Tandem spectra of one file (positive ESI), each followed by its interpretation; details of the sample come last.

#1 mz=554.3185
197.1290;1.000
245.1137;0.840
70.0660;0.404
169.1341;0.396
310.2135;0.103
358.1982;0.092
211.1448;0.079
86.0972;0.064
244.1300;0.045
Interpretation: Ion C26H44N5O8+, likely [M+H]+ of C26H43N5O8; structure open. Likely class: Polypeptides. Retention 7.5 min.

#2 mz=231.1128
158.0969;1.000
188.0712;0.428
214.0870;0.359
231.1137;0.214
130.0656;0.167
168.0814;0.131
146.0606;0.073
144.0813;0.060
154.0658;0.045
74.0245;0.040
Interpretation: Putatively Tetrahydroharman-3-carboxylic acid (C13H14N2O2, [M+H]+): CC1NC(C(=O)O)Cc2c1[nH]c1ccccc21. Retention 7.5 min.

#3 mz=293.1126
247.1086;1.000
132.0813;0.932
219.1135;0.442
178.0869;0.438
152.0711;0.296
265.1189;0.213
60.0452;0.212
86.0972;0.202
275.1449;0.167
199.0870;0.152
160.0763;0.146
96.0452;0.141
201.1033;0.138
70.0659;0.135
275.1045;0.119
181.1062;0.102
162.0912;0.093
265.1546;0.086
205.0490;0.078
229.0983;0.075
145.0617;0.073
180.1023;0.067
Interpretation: Ion C14H17N2O5+, likely [M+H]+ of C14H16N2O5; structure open. Retention 7.5 min.

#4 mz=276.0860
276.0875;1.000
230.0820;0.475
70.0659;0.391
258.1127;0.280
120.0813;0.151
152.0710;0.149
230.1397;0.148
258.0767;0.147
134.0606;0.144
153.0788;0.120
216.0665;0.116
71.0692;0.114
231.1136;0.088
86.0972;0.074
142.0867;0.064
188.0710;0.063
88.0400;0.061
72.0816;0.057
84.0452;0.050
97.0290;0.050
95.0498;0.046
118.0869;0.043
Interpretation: Fragment formulas: 230.0820 C13H12NO3+, 120.0813 C8H10N+, 70.0659 C4H8N+. The ion is C14H14NO5+. Retention 7.5 min.

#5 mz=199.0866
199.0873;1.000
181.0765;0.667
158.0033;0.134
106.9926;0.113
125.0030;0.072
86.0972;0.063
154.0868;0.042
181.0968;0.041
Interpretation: Ion C12H11N2O+, likely [M+H]+ of C12H10N2O; structure open. Retention 7.5 min.
Structure candidates for C12H10N2O [M+H]+, most likely first: 7% OCc1nccc2c1[nH]c1ccccc12; 5% 9H-pyrido[3,4-b]indol-3-ylmethanol, OCc1cc2c(cn1)[nH]c1ccccc12; 3% 4-Nitrosodiphenylamine, O=Nc1ccc(Nc2ccccc2)cc1; 85% other

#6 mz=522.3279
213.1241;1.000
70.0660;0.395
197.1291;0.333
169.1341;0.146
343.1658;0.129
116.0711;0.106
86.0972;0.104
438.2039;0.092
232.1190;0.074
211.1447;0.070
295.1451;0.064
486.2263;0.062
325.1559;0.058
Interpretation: Ion C26H44N5O6+, likely [M+H]+ of C26H43N5O6; structure open. Retention 7.5 min.

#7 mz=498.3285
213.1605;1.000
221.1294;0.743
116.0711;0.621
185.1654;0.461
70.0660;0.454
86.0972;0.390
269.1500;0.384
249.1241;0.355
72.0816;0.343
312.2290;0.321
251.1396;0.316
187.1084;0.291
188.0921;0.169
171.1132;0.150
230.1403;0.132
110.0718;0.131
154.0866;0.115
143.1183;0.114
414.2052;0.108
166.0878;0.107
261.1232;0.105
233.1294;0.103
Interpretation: Ion C24H44N5O6+, likely [M+H]+ of C24H43N5O6; structure open. Likely class: Polypeptides. Retention 7.5 min.

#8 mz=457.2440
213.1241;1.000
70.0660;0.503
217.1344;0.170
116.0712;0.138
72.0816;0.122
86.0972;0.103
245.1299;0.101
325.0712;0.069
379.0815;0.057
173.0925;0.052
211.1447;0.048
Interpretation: Ion C24H33N4O5+, likely [M+H]+ of C24H32N4O5; structure open. Retention 7.5 min.
Structure candidates for C24H32N4O5 [M+H]+, most likely first: 11% O=C(NC(Cc1ccccc1)C(=O)N1CCCC1C(=O)N1CCCC1C(=O)O)C1CCCN1 (in silico); 6% NC(Cc1ccccc1)C(=O)N1CCCC1C(=O)N1CCCC1C(=O)N1CCCC1C(=O)O (in silico); 83% other

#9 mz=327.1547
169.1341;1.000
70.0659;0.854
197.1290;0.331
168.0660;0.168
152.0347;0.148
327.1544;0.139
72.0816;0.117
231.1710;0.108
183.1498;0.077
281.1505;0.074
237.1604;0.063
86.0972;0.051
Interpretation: Ion C15H23N2O6+, likely [M+H]+ of C15H22N2O6; structure open. Retention 7.5 min.

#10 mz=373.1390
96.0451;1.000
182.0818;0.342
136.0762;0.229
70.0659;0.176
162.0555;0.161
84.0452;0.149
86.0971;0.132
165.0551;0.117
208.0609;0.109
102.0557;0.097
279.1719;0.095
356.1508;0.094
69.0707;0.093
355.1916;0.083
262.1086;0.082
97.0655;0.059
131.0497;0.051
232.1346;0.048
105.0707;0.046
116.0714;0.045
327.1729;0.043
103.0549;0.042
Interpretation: Ion formula probably C19H21N2O6+. Retention 7.5 min.

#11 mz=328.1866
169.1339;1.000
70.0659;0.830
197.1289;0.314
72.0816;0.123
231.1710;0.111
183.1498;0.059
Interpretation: Ion C15H26N3O5+, likely [M+H]+ of C15H25N3O5; structure open. Retention 7.5 min.

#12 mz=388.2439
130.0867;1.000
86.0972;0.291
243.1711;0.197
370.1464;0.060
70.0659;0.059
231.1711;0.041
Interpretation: Ion C18H34N3O6+, likely [M+H]+ of C18H33N3O6; structure open. Retention 7.5 min.

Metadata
Source given for the study: cereal vinegar sediment (food)
Mass spectrometer: Q Exactive HF-X
Material: cereal vinegar sediment
Extract: 80% methanol
Method: positive mode, HSS T3, Q Exactive HF-X
Data set: LC-MS raw data for cereal vinegar sediments
